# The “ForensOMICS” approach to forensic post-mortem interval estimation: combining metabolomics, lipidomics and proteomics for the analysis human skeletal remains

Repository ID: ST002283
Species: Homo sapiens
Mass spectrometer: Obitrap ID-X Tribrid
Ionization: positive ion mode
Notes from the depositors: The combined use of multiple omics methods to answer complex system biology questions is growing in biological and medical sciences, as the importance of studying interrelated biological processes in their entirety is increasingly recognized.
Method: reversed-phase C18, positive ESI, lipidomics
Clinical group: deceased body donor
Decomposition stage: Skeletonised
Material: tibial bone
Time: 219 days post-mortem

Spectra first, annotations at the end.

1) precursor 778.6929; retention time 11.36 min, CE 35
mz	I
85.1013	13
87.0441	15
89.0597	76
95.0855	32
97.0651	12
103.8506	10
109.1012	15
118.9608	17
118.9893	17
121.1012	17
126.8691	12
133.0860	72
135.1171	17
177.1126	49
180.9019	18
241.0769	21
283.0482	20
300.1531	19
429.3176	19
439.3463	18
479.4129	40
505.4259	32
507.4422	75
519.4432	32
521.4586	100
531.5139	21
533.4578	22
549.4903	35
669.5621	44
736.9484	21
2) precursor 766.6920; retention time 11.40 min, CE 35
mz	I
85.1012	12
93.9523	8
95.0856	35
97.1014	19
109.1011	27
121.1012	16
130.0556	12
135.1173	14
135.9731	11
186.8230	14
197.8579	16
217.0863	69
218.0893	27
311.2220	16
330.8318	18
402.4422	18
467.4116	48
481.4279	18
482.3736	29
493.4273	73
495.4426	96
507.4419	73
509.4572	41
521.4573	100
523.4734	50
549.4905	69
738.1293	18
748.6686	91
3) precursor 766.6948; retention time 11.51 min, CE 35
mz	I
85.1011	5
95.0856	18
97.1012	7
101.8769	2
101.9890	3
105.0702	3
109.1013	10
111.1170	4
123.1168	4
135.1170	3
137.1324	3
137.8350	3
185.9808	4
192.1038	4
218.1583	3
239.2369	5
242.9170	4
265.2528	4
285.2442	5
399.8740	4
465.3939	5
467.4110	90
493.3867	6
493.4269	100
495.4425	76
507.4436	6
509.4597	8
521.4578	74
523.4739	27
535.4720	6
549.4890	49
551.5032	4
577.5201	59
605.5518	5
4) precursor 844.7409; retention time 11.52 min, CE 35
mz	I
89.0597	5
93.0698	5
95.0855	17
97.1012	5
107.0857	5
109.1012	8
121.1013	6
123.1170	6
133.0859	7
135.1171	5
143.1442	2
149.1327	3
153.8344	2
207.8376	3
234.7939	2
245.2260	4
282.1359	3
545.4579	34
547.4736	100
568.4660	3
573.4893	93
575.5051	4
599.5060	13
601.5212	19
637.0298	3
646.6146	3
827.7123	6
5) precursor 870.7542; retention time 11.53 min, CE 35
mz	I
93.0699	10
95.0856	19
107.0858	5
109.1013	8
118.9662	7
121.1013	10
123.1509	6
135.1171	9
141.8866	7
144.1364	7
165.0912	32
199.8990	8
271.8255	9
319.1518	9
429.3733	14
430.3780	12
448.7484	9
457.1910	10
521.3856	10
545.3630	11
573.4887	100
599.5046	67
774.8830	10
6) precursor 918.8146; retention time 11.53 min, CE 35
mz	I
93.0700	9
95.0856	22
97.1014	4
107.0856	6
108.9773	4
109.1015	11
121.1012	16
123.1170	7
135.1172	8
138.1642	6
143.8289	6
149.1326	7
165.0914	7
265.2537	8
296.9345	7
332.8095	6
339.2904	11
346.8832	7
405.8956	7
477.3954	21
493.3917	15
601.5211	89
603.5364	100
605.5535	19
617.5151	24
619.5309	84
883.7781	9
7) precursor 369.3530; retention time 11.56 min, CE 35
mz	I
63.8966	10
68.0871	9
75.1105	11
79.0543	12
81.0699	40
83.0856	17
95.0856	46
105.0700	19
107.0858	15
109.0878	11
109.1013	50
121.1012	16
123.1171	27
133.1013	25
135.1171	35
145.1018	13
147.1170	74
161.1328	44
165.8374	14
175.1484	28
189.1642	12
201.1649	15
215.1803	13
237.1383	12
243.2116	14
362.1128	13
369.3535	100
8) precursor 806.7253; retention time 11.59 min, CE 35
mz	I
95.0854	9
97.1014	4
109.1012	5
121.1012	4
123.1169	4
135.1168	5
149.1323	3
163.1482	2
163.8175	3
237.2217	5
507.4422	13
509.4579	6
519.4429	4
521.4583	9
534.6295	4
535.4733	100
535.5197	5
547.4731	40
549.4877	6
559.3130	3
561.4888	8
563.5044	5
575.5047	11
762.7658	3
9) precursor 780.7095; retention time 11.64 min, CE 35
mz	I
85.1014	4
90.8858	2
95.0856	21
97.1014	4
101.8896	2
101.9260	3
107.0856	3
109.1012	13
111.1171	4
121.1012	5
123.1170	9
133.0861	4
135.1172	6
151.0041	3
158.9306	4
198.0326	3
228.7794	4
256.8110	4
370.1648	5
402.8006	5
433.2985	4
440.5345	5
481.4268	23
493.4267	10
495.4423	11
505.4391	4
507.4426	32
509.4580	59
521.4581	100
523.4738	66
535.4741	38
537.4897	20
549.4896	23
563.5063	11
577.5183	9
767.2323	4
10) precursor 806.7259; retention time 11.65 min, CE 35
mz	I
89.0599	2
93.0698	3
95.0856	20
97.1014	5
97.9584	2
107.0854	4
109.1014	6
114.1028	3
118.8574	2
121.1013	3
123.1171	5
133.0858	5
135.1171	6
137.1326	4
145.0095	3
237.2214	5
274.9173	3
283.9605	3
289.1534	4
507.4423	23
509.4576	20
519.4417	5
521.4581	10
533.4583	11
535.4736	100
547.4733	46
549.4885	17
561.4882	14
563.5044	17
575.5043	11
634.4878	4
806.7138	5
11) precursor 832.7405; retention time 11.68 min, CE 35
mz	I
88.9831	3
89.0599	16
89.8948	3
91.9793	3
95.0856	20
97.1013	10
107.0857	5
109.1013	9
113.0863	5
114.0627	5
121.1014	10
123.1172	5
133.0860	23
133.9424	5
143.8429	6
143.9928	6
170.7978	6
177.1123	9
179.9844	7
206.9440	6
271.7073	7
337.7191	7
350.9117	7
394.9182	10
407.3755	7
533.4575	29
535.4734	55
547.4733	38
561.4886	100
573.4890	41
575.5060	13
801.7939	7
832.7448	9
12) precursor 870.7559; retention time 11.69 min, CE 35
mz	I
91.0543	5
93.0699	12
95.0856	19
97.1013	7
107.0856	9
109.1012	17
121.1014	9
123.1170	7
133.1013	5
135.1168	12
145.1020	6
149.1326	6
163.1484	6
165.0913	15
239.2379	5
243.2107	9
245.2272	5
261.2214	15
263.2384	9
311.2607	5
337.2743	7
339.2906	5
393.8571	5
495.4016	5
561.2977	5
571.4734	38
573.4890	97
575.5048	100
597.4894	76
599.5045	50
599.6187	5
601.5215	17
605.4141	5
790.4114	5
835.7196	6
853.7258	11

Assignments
1 (778.6929): Likely formula C48H88O6 ([M+NH4]+, ion C48H92NO6+). Class: Glycerolipids. (p = 0.95).
Assigned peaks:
  m/z 549.4903 C35H65O4+
  m/z 533.4578 C34H61O4+
  m/z 531.5139 C36H67O2+
  m/z 521.4586 C33H61O4+
  m/z 519.4432 C33H59O4+
  m/z 507.4422 C32H59O4+
  m/z 505.4259 C32H57O4+
  m/z 135.1171 C10H15+
  m/z 121.1012 C9H13+
  m/z 109.1012 C8H13+
  m/z 97.0651 C6H9O+
  m/z 95.0855 C7H11+
  m/z 87.0441 C4H7O2+
  m/z 85.1013 C6H13+
2 (766.6920): [M+NH4]+ of TG 44:1, C47H88O6 (rule-based lipid annotation).
Assigned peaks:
  m/z 523.4734 C33H63O4+
  m/z 521.4573 C33H61O4+
  m/z 509.4572 C32H61O4+
  m/z 507.4419 C32H59O4+
  m/z 495.4426 C31H59O4+
  m/z 493.4273 C31H57O4+
  m/z 467.4116 C29H55O4+
  m/z 311.2220 C18H31O4+
  m/z 217.0863 C13H13O3+
  m/z 135.1173 C10H15+
  m/z 121.1012 C9H13+
  m/z 109.1011 C8H13+
  m/z 97.1014 C7H13+
  m/z 95.0856 C7H11+
  m/z 85.1012 C6H13+
3 (766.6948): Lipid: TG 44:1 (C47H88O6, [M+NH4]+).
Assigned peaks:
  m/z 605.5518 C39H73O4+
  m/z 577.5201 C37H69O4+
  m/z 551.5032 C35H67O4+
  m/z 549.4890 C35H65O4+
  m/z 535.4720 C34H63O4+
  m/z 523.4739 C33H63O4+
  m/z 521.4578 C33H61O4+
  m/z 495.4425 C31H59O4+
  m/z 493.4269 C31H57O4+
  m/z 467.4110 C29H55O4+
  m/z 465.3939 C29H53O4+
  m/z 265.2528 C18H33O+
  m/z 239.2369 C16H31O+
  m/z 123.1168 C9H15+
  m/z 111.1170 C8H15+
  m/z 109.1013 C8H13+
  m/z 97.1012 C7H13+
  m/z 95.0856 C7H11+
  m/z 85.1011 C6H13+
4 (844.7409): Lipid: TG 50:4 (C53H94O6, [M+NH4]+).
Assigned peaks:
  m/z 827.7123 C53H95O6+
  m/z 601.5212 C39H69O4+
  m/z 599.5060 C39H67O4+
  m/z 575.5051 C37H67O4+
  m/z 573.4893 C37H65O4+
  m/z 547.4736 C35H63O4+
  m/z 545.4579 C35H61O4+
  m/z 135.1171 C10H15+
  m/z 123.1170 C9H15+
  m/z 121.1013 C9H13+
  m/z 109.1012 C8H13+
  m/z 107.0857 C8H11+
  m/z 97.1012 C7H13+
  m/z 95.0855 C7H11+
  m/z 93.0698 C7H9+
5 (870.7542): [M+NH4]+ of TG 52:5, C55H96O6 (rule-based lipid annotation). Sum composition; the individual chains are not resolved.
Assigned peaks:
  m/z 599.5046 C39H67O4+
  m/z 573.4887 C37H65O4+
  m/z 521.3856 C31H53O6+
  m/z 429.3733 C29H49O2+
  m/z 165.0912 C10H13O2+
  m/z 135.1171 C10H15+
  m/z 121.1013 C9H13+
  m/z 109.1013 C8H13+
  m/z 107.0858 C8H11+
  m/z 95.0856 C7H11+
  m/z 93.0699 C7H9+
6 (918.8146): Likely formula C57H104O7 ([M+NH4]+, ion C57H108NO7+). Class: Glycerolipids. (p = 0.96).
Assigned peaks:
  m/z 883.7781 C57H103O6+
  m/z 619.5309 C39H71O5+
  m/z 617.5151 C39H69O5+
  m/z 603.5364 C39H71O4+
  m/z 601.5211 C39H69O4+
  m/z 493.3917 C33H51NO2+•
  m/z 477.3954 C30H53O4+
  m/z 339.2904 C21H39O3+
  m/z 265.2537 C18H33O+
  m/z 165.0914 C10H13O2+
  m/z 149.1326 C11H17+
  m/z 135.1172 C10H15+
  m/z 123.1170 C9H15+
  m/z 121.1012 C9H13+
  m/z 109.1015 C8H13+
  m/z 108.9773 CHO6+
  m/z 107.0856 C8H11+
  m/z 97.1014 C7H13+
  m/z 95.0856 C7H11+
  m/z 93.0700 C7H9+
7 (369.3530): The ion is C27H45+. Class: Steroids and steroid derivatives. (p = 1.00).
Assigned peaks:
  m/z 369.3535 C27H45+ precursor
  m/z 243.2116 C18H27+
  m/z 215.1803 C16H23+
  m/z 201.1649 C15H21+
  m/z 189.1642 C14H21+
  m/z 175.1484 C13H19+
  m/z 161.1328 C12H17+
  m/z 147.1170 C11H15+
  m/z 145.1018 C11H13+
  m/z 135.1171 C10H15+
  m/z 123.1171 C9H15+
  m/z 121.1012 C9H13+
  m/z 109.1013 C8H13+
  m/z 107.0858 C8H11+
  m/z 105.0700 C8H9+
  m/z 95.0856 C7H11+
  m/z 83.0856 C6H11+
  m/z 81.0699 C6H9+
  m/z 79.0543 C6H7+
8 (806.7253): [M+NH4]+ of TG 47:2, C50H92O6 (rule-based lipid annotation).
Assigned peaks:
  m/z 575.5047 C37H67O4+
  m/z 563.5044 C36H67O4+
  m/z 561.4888 C36H65O4+
  m/z 549.4877 C35H65O4+
  m/z 547.4731 C35H63O4+
  m/z 535.4733 C34H63O4+
  m/z 521.4583 C33H61O4+
  m/z 509.4579 C32H61O4+
  m/z 507.4422 C32H59O4+
  m/z 237.2217 C16H29O+
  m/z 135.1168 C10H15+
  m/z 109.1012 C8H13+
  m/z 95.0854 C7H11+
9 (780.7095): Level 3: TG 45:1 | C48H90O6 | [M+NH4]+. Only the total of carbons and double bonds is known.
Assigned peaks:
  m/z 577.5183 C37H69O4+
  m/z 549.4896 C35H65O4+
  m/z 537.4897 C34H65O4+
  m/z 535.4741 C34H63O4+
  m/z 523.4738 C33H63O4+
  m/z 521.4581 C33H61O4+
  m/z 509.4580 C32H61O4+
  m/z 507.4426 C32H59O4+
  m/z 495.4423 C31H59O4+
  m/z 493.4267 C31H57O4+
  m/z 481.4268 C30H57O4+
  m/z 135.1172 C10H15+
  m/z 123.1170 C9H15+
  m/z 121.1012 C9H13+
  m/z 109.1012 C8H13+
  m/z 97.1014 C7H13+
  m/z 95.0856 C7H11+
  m/z 85.1014 C6H13+
10 (806.7259): [M+NH4]+ of TG 47:2, C50H92O6 (rule-based lipid annotation).
Assigned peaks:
  m/z 575.5043 C37H67O4+
  m/z 563.5044 C36H67O4+
  m/z 561.4882 C36H65O4+
  m/z 549.4885 C35H65O4+
  m/z 547.4733 C35H63O4+
  m/z 535.4736 C34H63O4+
  m/z 533.4583 C34H61O4+
  m/z 521.4581 C33H61O4+
  m/z 519.4417 C33H59O4+
  m/z 509.4576 C32H61O4+
  m/z 507.4423 C32H59O4+
  m/z 237.2214 C16H29O+
  m/z 137.1326 C10H17+
  m/z 135.1171 C10H15+
  m/z 123.1171 C9H15+
  m/z 109.1014 C8H13+
  m/z 97.1014 C7H13+
  m/z 95.0856 C7H11+
11 (832.7405): Ion formula probably C52H98NO6+.
Assigned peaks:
  m/z 832.7448 C52H98NO6+ precursor
  m/z 575.5060 C37H67O4+
  m/z 573.4890 C37H65O4+
  m/z 561.4886 C36H65O4+
  m/z 547.4733 C35H63O4+
  m/z 535.4734 C34H63O4+
  m/z 533.4575 C34H61O4+
  m/z 123.1172 C9H15+
  m/z 121.1014 C9H13+
  m/z 109.1013 C8H13+
  m/z 107.0857 C8H11+
  m/z 97.1013 C7H13+
  m/z 95.0856 C7H11+
12 (870.7559): Lipid: TG 52:5 (C55H96O6, [M+NH4]+).
Assigned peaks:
  m/z 853.7258 C55H97O6+
  m/z 835.7196 C55H95O5+
  m/z 601.5215 C39H69O4+
  m/z 599.5045 C39H67O4+
  m/z 597.4894 C39H65O4+
  m/z 575.5048 C37H67O4+
  m/z 573.4890 C37H65O4+
  m/z 571.4734 C37H63O4+
  m/z 339.2906 C21H39O3+
  m/z 337.2743 C21H37O3+
  m/z 261.2214 C18H29O+
  m/z 245.2272 C18H29+
  m/z 243.2107 C18H27+
  m/z 239.2379 C16H31O+
  m/z 165.0913 C10H13O2+
  m/z 163.1484 C12H19+
  m/z 149.1326 C11H17+
  m/z 145.1020 C11H13+
  m/z 135.1168 C10H15+
  m/z 123.1170 C9H15+
  m/z 121.1014 C9H13+
  m/z 109.1012 C8H13+
  m/z 107.0856 C8H11+
  m/z 97.1013 C7H13+
  m/z 95.0856 C7H11+
  m/z 93.0699 C7H9+
  m/z 91.0543 C7H7+
